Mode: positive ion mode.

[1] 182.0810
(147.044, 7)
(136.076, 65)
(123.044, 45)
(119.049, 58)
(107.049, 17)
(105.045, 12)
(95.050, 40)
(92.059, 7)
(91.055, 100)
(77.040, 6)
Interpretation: C9H11NO3, seen as [M+H]+. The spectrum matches Tyrosine, NC(Cc1ccc(O)cc1)C(=O)O (MSI level 2). Compound class: Organic acids and derivatives / Carboxylic acids and derivatives. Eluted at 22 s.
Peak assignments: 77.040 C6H5+ phenyl; 91.055 C7H7+ benzyl/tropylium; 95.050 C6H7O+ (piece *c1ccc(O)cc1); 107.049 C7H7O+ hydroxybenzyl; 119.049 C8H7O+ (loss of CH5NO2); 123.044 C7H7O2+ (loss of C2H5NO); 136.076 C8H10NO+ tyrosine immonium; 147.044 C9H7O2+ (loss of H2O + NH3)

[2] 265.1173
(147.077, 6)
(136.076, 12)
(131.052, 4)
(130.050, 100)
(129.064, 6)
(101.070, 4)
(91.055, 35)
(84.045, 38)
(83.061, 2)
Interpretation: Putatively Phenylacetylglutamine (C13H16N2O4, [M+H]+): c1cccc(CC(=O)NC(CCC(N)=O)C(=O)O)c1. Compound class: Organic acids and derivatives > Carboxylic acids and derivatives. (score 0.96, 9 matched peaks). Eluted at 109 s.
Peak assignments: 83.061 C4H7N2+ (loss of C9H10O4); 84.045 C4H6NO+ (loss of C9H11NO3); 91.055 C7H7+ benzyl/tropylium; 101.070 C4H9N2O+ (loss of C9H8O3); 130.050 C5H8NO3+ (piece *C(CCC(N)=O)C(=O)O); 136.076 C8H10NO+ (piece *NC(=O)Cc1ccccc1); 147.077 C5H11N2O3+ (piece *NC(CCC(N)=O)C(=O)O)

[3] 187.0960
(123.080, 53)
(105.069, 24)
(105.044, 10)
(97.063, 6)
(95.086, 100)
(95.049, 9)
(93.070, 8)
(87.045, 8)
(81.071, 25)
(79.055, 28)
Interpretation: C9H15O4+; most likely C9H14O4 as [M+H]+. No structure assigned. Eluted at 159 s.
Peak assignments: 79.055 C6H7+ (loss of C3H8O4); 81.071 C6H9+ (loss of C3H6O4); 87.045 C4H7O2+ (loss of C5H8O2); 93.070 C7H9+ (loss of C2H6O4); 95.049 C6H7O+ (loss of C3H8O3); 95.086 C7H11+ (loss of C2H4O4); 105.069 C8H9+ (loss of CH6O4); 123.080 C8H11O+ (loss of CH2O2 + H2O)

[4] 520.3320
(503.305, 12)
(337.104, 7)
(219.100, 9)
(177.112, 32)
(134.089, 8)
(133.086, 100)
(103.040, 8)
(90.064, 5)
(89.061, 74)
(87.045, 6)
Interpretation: undecaethylene glycol, OCCOCCOCCOCCOCCOCCOCCOCCOCCOCCOCCO; C22H46O12, [M+NH4]+. No standard was run. Class: Organooxygen compounds. Eluted at 193 s.
Peak assignments: 87.045 C4H7O2+; 89.061 C4H9O2+ (piece *CCOCCO); 103.040 C4H7O3+; 133.086 C6H13O3+ (piece *CCOCCOCCO); 177.112 C8H17O4+ (piece *CCOCCOCCOCCO); 219.100 C13H15O3+; 503.305 C22H47O12+ (loss of NH3)
Possible structures for C22H46O12 [M+NH4]+ (probability): 93% undecaethylene glycol, OCCOCCOCCOCCOCCOCCOCCOCCOCCOCCOCCO; 7% not listed

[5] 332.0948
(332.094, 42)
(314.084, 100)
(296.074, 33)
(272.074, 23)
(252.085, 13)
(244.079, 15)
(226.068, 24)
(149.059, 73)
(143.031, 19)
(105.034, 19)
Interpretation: C11H19NNaO9+; most likely C11H19NO9 as [M+Na]+. No structure assigned. Eluted at 17 s.
Peak assignments: 105.034 C7H5O+; 143.031 C4H8NaO4+ (loss of C7H11NO5); 149.059 C9H9O2+ (loss of C2H10NNaO7); 226.068 C8H13NNaO5+ (loss of C3H6O4); 244.079 C8H15NNaO6+ (loss of C3H4O3); 252.085 C10H15NNaO5+ (loss of CH4O4); 272.074 C9H15NNaO7+ (loss of C2H4O2); 314.084 C11H17NNaO8+ (loss of H2O); 332.094 precursor
Possible structures for C11H19NO9 [M+Na]+ (probability): 28% N-acetylneuraminate, CC(=O)NC1C(O)CC(O)(C(=O)O)OC1C(O)C(O)CO; 10% Aceneuramic acid, CC(=O)NC(C(O)CC(=O)C(=O)O)C(O)C(O)C(O)CO; 8% CC(=O)N(O)C1C(O)CC(O)(C(=O)O)OC1CC(O)CO; 7% CC(=O)NC1CC(O)(C(=O)O)OC(C(O)C(O)CO)C1O; 6% CC(=O)NC(O)(CC(=O)C(=O)O)CC(O)C(O)C(O)CO; 41% not listed

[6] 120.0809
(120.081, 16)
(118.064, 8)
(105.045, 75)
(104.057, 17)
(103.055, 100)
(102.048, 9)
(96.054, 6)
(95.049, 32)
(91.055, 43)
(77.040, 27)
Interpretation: Composition C8H10N+; not identified further. Possibly formed in the source. Eluted at 30 s.
Peak assignments: 77.040 C6H5+ (loss of C2H5N); 91.055 C7H7+ (loss of CH3N); 103.055 C8H7+ (loss of NH3); 120.081 precursor

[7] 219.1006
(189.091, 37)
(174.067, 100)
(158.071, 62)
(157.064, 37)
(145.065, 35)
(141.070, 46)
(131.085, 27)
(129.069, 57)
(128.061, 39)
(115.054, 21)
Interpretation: Composition C13H15O3+; not identified further. Eluted at 190 s.
Peak assignments: 115.054 C9H7+ (loss of C4H8O3); 129.069 C10H9+ (loss of C3H6O3); 131.085 C10H11+ (loss of C3H4O3); 141.070 C11H9+ (loss of C2H6O3); 145.065 C10H9O+ (loss of C3H6O2); 157.064 C11H9O+ (loss of C2H6O2); 189.091 C12H13O2+ (loss of CH2O)
Possible structures for C13H16O4 [M+H-H2O]+ (probability): 23% COc1cc(C2OCC3COCC32)ccc1O; 9% COc1ccc(C2OCC3COCC32)cc1O; 4% COc1cc(C23COCC2COC3)ccc1O; 64% not listed

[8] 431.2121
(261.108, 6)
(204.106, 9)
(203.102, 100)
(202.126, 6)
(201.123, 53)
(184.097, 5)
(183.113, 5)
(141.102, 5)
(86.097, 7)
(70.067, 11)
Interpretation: C18H31N4O8+; most likely C18H30N4O8 as [M+H]+. No structure assigned. Class: Polypeptides. Eluted at 76 s.
Peak assignments: 86.097 C5H12N+; 141.102 C7H13N2O+; 183.113 C9H15N2O2+; 184.097 C9H14NO3+; 201.123 C9H17N2O3+; 203.102 C8H15N2O4+; 261.108 C10H17N2O6+ (loss of C8H14N2O2)
Possible structures for C18H30N4O8 [M+H]+ (probability): 11% CCC(C)C(NC(=O)C(N)CC(=O)O)C(=O)N1CCCC1C(=O)NC(CO)C(=O)O (in silico); 6% CC(C)CC(NC(=O)C(N)CC(=O)O)C(=O)N1CCCC1C(=O)NC(CO)C(=O)O (in silico); 83% not listed

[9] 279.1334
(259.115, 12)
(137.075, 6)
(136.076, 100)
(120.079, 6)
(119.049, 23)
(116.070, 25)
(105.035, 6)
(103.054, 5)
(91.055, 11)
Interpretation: [M+H]+ of C14H18N2O4: tyrosyl-proline, NC(Cc1ccc(O)cc1)C(=O)N1CCCC1C(=O)O, or an isomer much like it. Eluted at 47 s.
Peak assignments: 91.055 C7H7+ (loss of C7H12N2O4); 103.054 C8H7+ (loss of C6H12N2O4); 105.035 C7H5O+ (loss of C7H14N2O3); 116.070 C5H10NO2+ (loss of C9H9NO2); 119.049 C8H7O+ (loss of C6H12N2O3); 136.076 C8H10NO+ (loss of C6H9NO3)
Possible structures for C14H18N2O4 [M+H]+ (probability): 94% tyrosyl-proline, NC(Cc1ccc(O)cc1)C(=O)N1CCCC1C(=O)O; 6% not listed

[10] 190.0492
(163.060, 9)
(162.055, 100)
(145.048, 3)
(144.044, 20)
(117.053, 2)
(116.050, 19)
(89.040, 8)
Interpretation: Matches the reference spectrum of Kynurenic acid. Formula C10H7NO3, ion [M+H]+, structure c12ccccc1[nH]c(C(=O)O)cc2=O. The isomer 1-oxo-1,2-dihydroisoquinoline-3-carboxylic acid (O=C(O)c1cc2ccccc2c(=O)[nH]1) fits about as well. Class: Quinolines and derivatives. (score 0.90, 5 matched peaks). Eluted at 77 s.
Peak assignments: 89.040 C7H5+ (loss of C3H3NO3); 116.050 C8H6N+ (loss of C2H2O3); 144.044 C9H6NO+ (loss of CH2O2); 162.055 C9H8NO2+ (loss of CO)

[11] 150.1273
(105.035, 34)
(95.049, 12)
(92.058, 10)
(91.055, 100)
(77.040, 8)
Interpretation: Composition C10H16N+; not identified further. Class: Benzene and substituted derivatives. Eluted at 103 s.
Peak assignments: 77.040 C6H5+ (loss of C4H11N); 91.055 C7H7+ (loss of C3H9N)

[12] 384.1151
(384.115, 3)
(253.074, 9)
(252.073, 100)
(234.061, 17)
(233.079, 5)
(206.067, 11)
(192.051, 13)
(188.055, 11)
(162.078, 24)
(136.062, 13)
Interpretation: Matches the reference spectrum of S-N6-succinyladenosine. Formula C14H17N5O8, ion [M+H]+, structure C(C(=O)O)C(Nc1ncnc2c1ncn2C1OC(CO)C(O)C1O)C(=O)O. Class: Nucleosides, nucleotides, and analogues / Purine nucleosides. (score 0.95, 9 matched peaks). Eluted at 43 s.
Peak assignments: 136.062 C5H6N5+ protonated adenine; 162.078 C7H8N5+; 252.073 C9H10N5O4+ (piece *n1cnc2c(NC(CC(=O)O)C(=O)O)ncnc21); 384.115 precursor

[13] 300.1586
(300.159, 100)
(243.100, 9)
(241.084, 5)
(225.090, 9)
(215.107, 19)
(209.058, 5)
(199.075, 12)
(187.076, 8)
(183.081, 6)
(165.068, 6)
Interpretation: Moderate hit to Codeine, COc1ccc2c3c1OC1C(O)C=CC4C(C2)N(C)CCC341; C18H21NO3 as [M+H]+. The formula is firmer than the structure. Eluted at 81 s.
Peak assignments: 183.081 C13H11O+ (loss of C5H11NO2); 187.076 C12H11O2+ (loss of C6H11NO); 199.075 C13H11O2+ (loss of C5H11NO); 215.107 C14H15O2+ (loss of C4H7NO); 225.090 C15H13O2+ (loss of C3H9NO); 241.084 C15H13O3+ (loss of C3H9N); 243.100 C15H15O3+ (loss of C3H7N); 300.159 precursor

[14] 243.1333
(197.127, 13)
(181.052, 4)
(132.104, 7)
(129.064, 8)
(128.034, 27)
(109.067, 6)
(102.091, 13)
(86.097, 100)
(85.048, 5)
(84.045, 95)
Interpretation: Composition C11H19N2O4+; not identified further. Class: Carboxylic acids and derivatives. Eluted at 141 s.
Peak assignments: 84.045 C4H6NO+ (loss of C7H13NO3); 86.097 C5H12N+ (loss of C6H7NO4); 102.091 C5H12NO+ (loss of C6H7NO3); 128.034 C5H6NO3+ (loss of C6H13NO)

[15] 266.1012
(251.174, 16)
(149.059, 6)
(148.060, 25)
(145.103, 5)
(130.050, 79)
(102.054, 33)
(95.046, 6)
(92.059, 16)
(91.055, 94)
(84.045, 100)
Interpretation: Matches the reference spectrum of N-Phenylacetylglutamic acid. Formula C13H15NO5, ion [M+H]+, structure C(=O)(O)CCC(NC(=O)Cc1ccccc1)C(=O)O. Belongs to Carboxylic acids and derivatives. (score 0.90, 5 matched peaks). Eluted at 162 s.
Peak assignments: 84.045 C4H6NO+ (loss of C9H10O4); 91.055 C7H7+ benzyl/tropylium; 102.054 C4H8NO2+ (loss of C9H8O3); 130.050 C5H8NO3+ (loss of C8H8O2); 148.060 C5H10NO4+ (piece *NC(CCC(=O)O)C(=O)O)

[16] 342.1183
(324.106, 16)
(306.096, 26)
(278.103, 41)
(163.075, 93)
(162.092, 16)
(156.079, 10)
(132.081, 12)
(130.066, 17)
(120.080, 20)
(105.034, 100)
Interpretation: C15H20NO8+; most likely C15H19NO8 as [M+H]+. No structure assigned. Eluted at 39 s.
Peak assignments: 105.034 C7H5O+; 120.080 C8H10N+; 130.066 C9H8N+; 132.081 C9H10N+; 162.092 C10H12NO+ (loss of C5H8O7); 163.075 C10H11O2+ (loss of C5H9NO6); 278.103 C14H16NO5+ (loss of CH2O2 + H2O); 306.096 C15H16NO6+ (loss of 2 H2O); 324.106 C15H18NO7+ (loss of H2O)
Possible structures for C15H19NO8 [M+H]+ (probability): 13% O=C(O)C(Cc1ccccc1)NC(=O)C1OC(O)C(O)C(O)C1O (in silico); 5% O=C(O)C(Cc1ccccc1)NCC(=O)C(O)C(O)C(O)C(=O)O; 3% O=CC(O)C(O)C(O)C(O)C(=O)NC(Cc1ccccc1)C(=O)O (in silico); 79% not listed

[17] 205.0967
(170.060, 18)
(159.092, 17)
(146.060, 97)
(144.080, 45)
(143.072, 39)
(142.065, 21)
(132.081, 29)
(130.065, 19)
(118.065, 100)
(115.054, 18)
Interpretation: Putatively Tryptophan (C11H12N2O2, [M+H]+): NC(Cc1c[nH]c2ccccc12)C(=O)O. Compound class: Indoles and derivatives. Eluted at 55 s.
Peak assignments: 115.054 C9H7+ (loss of C2H6N2O2); 118.065 C8H8N+ (piece *c1c[nH]c2ccccc12); 130.065 C9H8N+ indolylmethyl (quinolinium); 132.081 C9H10N+ (piece *Cc1c[nH]c2ccccc12); 142.065 C10H8N+ (loss of CH5NO2); 144.080 C10H10N+ (loss of CH3NO2); 146.060 C9H8NO+ (loss of C2H5NO); 159.092 C10H11N2+ tryptophan immonium; 170.060 C11H8NO+ (loss of H2O + NH3)

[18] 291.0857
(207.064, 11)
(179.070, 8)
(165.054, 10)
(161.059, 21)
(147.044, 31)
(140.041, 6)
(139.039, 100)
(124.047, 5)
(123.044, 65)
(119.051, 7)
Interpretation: Level 2: epicatechin | C15H14O6 | [M+H]+ | Oc1cc(O)c2c(c1)OC(c1ccc(O)c(O)c1)C(O)C2 Could also be 3`,4,4`,5,7-Pentahydroxyflavan (Oc1cc(O)c2c(c1)OC(c1ccc(O)c(O)c1)CC2O). Eluted at 95 s.
Peak assignments: 123.044 C7H7O2+ (loss of C8H8O4); 139.039 C7H7O3+ (loss of C8H8O3); 147.044 C9H7O2+ (loss of C6H8O4); 161.059 C10H9O2+ (loss of C5H6O4); 165.054 C9H9O3+ (loss of C6H6O3); 179.070 C10H11O3+ (loss of C5H4O3); 207.064 C11H11O4+ (loss of C4H4O2)

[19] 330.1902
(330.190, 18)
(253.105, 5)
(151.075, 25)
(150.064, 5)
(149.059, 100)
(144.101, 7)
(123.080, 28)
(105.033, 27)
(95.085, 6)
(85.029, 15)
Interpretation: Composition C16H28NO6+; not identified further. Class: Fatty Acyls. Eluted at 162 s.
Peak assignments: 85.029 C4H5O2+; 95.085 C7H11+; 105.033 C7H5O+; 123.080 C8H11O+; 144.101 C7H14NO2+ (loss of C9H14O4); 149.059 C9H9O2+ (loss of C7H19NO4); 151.075 C9H11O2+ (loss of C7H17NO4); 253.105 C13H17O5+ (loss of C3H11NO); 330.190 precursor

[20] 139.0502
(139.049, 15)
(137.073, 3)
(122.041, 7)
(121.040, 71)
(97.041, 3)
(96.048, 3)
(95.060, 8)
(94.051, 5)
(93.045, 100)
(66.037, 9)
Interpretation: Level 2: Urocanic acid | C6H6N2O2 | [M+H]+ | O=C(O)C=Cc1cnc[nH]1. (Organoheterocyclic compounds > Azoles). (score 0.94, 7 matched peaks). Eluted at 19 s.
Peak assignments: 93.045 C5H5N2+ (loss of CH2O2); 95.060 C5H7N2+ (loss of CO2); 97.041 C4H5N2O+ (loss of C2H2O); 121.040 C6H5N2O+ (loss of H2O); 139.049 precursor

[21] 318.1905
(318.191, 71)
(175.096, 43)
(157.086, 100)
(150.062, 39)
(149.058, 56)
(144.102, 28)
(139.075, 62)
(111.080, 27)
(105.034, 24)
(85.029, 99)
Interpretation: acylcarnitine; CAR 8:1;O2; C15H27NO6; [M+H]+. Eluted at 155 s.
Peak assignments: 85.029 C4H5O2+; 105.034 C7H5O+; 111.080 C7H11O+; 139.075 C8H11O2+ (loss of C7H17NO4); 144.102 C7H14NO2+ (loss of C8H14O4); 157.086 C8H13O3+ (loss of C7H15NO3); 175.096 C8H15O4+ (loss of C7H13NO2); 318.191 precursor

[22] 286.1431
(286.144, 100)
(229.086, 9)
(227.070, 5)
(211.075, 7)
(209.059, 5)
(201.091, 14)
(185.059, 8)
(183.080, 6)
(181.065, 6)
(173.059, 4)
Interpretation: C17H20NO3+; most likely C17H19NO3 as [M+H]+. No structure assigned. Class: Morphinans. Eluted at 25 s.
Peak assignments: 173.059 C11H9O2+ (loss of C6H11NO); 181.065 C13H9O+ (loss of C4H11NO2); 183.080 C13H11O+ (loss of C4H9NO2); 185.059 C12H9O2+ (loss of C5H11NO); 201.091 C13H13O2+ (loss of C4H7NO); 209.059 C14H9O2+ (loss of C3H11NO); 211.075 C14H11O2+ (loss of C3H9NO); 227.070 C14H11O3+ (loss of C3H9N); 229.086 C14H13O3+ (loss of C3H7N); 286.144 precursor
Possible structures for C17H19NO3 [M+H]+ (probability): 30% CN1CCC23C4C5=CC1C2C=CC(O)C3OC4=C(O)C=C5; 9% CC1C2C=CC(O)C3Oc4c(O)ccc5c4C23CC5N1C; 61% not listed

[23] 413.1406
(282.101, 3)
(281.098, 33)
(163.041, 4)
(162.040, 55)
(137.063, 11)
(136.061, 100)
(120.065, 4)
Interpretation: [M+H]+, C15H20N6O8, CC(O)C(NC(=O)Nc1ncnc2c1ncn2C1OC(CO)C(O)C1O)C(=O)O, N6-Threonylcarbamoyladenosine [level 2]. Belongs to Purine nucleosides. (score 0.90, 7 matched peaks). Eluted at 132 s.
Peak assignments: 120.065 C4H10NO3+ (piece *NC(C(=O)O)C(C)O)

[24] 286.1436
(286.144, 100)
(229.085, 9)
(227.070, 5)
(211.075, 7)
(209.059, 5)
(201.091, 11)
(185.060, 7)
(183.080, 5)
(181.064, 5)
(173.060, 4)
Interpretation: C17H20NO3+; most likely C17H19NO3 as [M+H]+. No structure assigned. Class: Morphinans. Eluted at 30 s.
Peak assignments: 173.060 C11H9O2+ (loss of C6H11NO); 181.064 C13H9O+ (loss of C4H11NO2); 183.080 C13H11O+ (loss of C4H9NO2); 185.060 C12H9O2+ (loss of C5H11NO); 201.091 C13H13O2+ (loss of C4H7NO); 209.059 C14H9O2+ (loss of C3H11NO); 211.075 C14H11O2+ (loss of C3H9NO); 227.070 C14H11O3+ (loss of C3H9N); 229.085 C14H13O3+ (loss of C3H7N); 286.144 precursor
Possible structures for C17H19NO3 [M+H]+ (probability): 30% CN1CCC23C4C5=CC1C2C=CC(O)C3OC4=C(O)C=C5; 9% CC1C2C=CC(O)C3Oc4c(O)ccc5c4C23CC5N1C; 61% not listed

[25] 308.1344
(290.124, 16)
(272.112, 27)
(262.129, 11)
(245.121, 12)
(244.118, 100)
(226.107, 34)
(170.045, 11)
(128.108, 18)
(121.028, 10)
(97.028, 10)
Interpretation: C12H22NO8+; most likely C12H21NO8 as [M+H]+. No structure assigned. Class: Carboxylic acids and derivatives. Eluted at 27 s.
Peak assignments: 97.028 C5H5O2+; 121.028 C7H5O2+ (loss of C5H17NO6); 128.108 C7H14NO+ (loss of C5H8O7); 226.107 C11H16NO4+ (loss of CH6O4); 244.118 C11H18NO5+ (loss of CH2O2 + H2O); 262.129 C11H20NO6+ (loss of CH2O2); 272.112 C12H18NO6+ (loss of 2 H2O); 290.124 C12H20NO7+ (loss of H2O)
Possible structures for C12H21NO8 [M+H]+ (probability): 16% CC(C)CC(NC(=O)C1OC(O)C(O)C(O)C1O)C(=O)O (in silico); 5% CC(C)CC(NC(=O)C(O)C(O)C(O)C(O)C=O)C(=O)O (in silico); 79% not listed

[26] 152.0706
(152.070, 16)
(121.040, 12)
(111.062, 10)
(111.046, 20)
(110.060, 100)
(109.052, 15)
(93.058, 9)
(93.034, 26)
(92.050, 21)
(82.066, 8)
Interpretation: Acetaminophen, CC(=O)Nc1ccc(O)cc1; C8H9NO2, [M+H]+. No standard was run. Eluted at 43 s.
Peak assignments: 82.066 C5H8N+ (loss of C3H2O2); 92.050 C6H6N+ (loss of C2H4O2); 93.034 C6H5O+ (piece *c1ccc(O)cc1); 110.060 C6H8NO+ (loss of C2H2O); 152.070 precursor
Possible structures for C8H9NO2 [M+H]+ (probability): 95% Acetaminophen, CC(=O)Nc1ccc(O)cc1; 5% not listed

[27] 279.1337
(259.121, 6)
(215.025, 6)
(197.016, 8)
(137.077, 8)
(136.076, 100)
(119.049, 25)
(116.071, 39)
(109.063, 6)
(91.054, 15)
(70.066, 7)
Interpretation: [M+H]+ of C14H18N2O4. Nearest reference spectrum tyrosyl-proline, NC(Cc1ccc(O)cc1)C(=O)N1CCCC1C(=O)O; the fit is partial, so an isomer is as likely. Belongs to Organic acids and derivatives / Carboxylic acids and derivatives. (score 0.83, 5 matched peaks). Eluted at 45 s.
Peak assignments: 70.066 C4H8N+; 91.054 C7H7+ (loss of C7H12N2O4); 116.071 C5H10NO2+ (loss of C9H9NO2); 119.049 C8H7O+ (loss of C6H12N2O3); 136.076 C8H10NO+ (loss of C6H9NO3)

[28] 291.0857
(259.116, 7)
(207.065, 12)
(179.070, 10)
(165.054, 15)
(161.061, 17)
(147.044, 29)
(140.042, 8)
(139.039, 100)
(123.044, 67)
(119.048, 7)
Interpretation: Neutral formula C15H14O6 ([M+H]+); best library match epicatechin, SMILES Oc1cc(O)c2c(c1)OC(c1ccc(O)c(O)c1)C(O)C2. Could also be 3`,4,4`,5,7-Pentahydroxyflavan (Oc1cc(O)c2c(c1)OC(c1ccc(O)c(O)c1)CC2O). Eluted at 87 s.
Peak assignments: 119.048 C8H7O+ (loss of C7H8O5); 123.044 C7H7O2+ (loss of C8H8O4); 139.039 C7H7O3+ (loss of C8H8O3); 147.044 C9H7O2+ (loss of C6H8O4); 161.061 C10H9O2+ (loss of C5H6O4); 165.054 C9H9O3+ (loss of C6H6O3); 179.070 C10H11O3+ (loss of C5H4O3); 207.065 C11H11O4+ (loss of C4H4O2)

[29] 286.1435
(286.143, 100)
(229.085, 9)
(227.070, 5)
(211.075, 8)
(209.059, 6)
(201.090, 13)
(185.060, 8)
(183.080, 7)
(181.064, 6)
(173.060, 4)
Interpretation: C17H20NO3+; most likely C17H19NO3 as [M+H]+. No structure assigned. Class: Morphinans. Eluted at 28 s.
Peak assignments: 173.060 C11H9O2+ (loss of C6H11NO); 181.064 C13H9O+ (loss of C4H11NO2); 183.080 C13H11O+ (loss of C4H9NO2); 185.060 C12H9O2+ (loss of C5H11NO); 201.090 C13H13O2+ (loss of C4H7NO); 209.059 C14H9O2+ (loss of C3H11NO); 211.075 C14H11O2+ (loss of C3H9NO); 227.070 C14H11O3+ (loss of C3H9N); 229.085 C14H13O3+ (loss of C3H7N); 286.143 precursor
Possible structures for C17H19NO3 [M+H]+ (probability): 30% CN1CCC23C4C5=CC1C2C=CC(O)C3OC4=C(O)C=C5; 9% CC1C2C=CC(O)C3Oc4c(O)ccc5c4C23CC5N1C; 61% not listed

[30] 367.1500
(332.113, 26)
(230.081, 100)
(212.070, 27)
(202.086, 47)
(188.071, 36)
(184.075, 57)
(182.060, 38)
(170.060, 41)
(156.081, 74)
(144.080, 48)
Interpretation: [M+H]+ of C17H22N2O7. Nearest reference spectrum 1-beta-D-Glucopyranosyl-L-tryptophan, NC(Cc1cn(C2OC(CO)C(O)C(O)C2O)c2ccccc12)C(=O)O; the fit is partial, so an isomer is as likely. Belongs to Nucleoside and nucleotide analogues. Eluted at 27 s.
Peak assignments: 144.080 C10H10N+; 156.081 C11H10N+; 170.060 C11H8NO+ (loss of C6H15NO6); 182.060 C12H8NO+ (loss of C5H15NO6); 184.075 C12H10NO+ (loss of C5H13NO6); 188.071 C11H10NO2+ (loss of C6H13NO5); 202.086 C12H12NO2+ (loss of C5H11NO5); 230.081 C13H12NO3+ (loss of C4H11NO4); 332.113 C17H18NO6+ (loss of H2O + NH3)

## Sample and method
Species: Homo sapiens
Instrument: maXis
Preparation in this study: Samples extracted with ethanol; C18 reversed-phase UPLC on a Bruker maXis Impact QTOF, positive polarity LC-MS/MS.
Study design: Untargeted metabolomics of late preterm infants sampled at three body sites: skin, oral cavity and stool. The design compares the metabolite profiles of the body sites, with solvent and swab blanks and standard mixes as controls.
Material: feces
Clinical group: healthy late preterm infant
Method: C18 RP-UPLC maXis Impact positive mode
Keywords: SEED, untargeted metabolomics, skin, fecal, oral
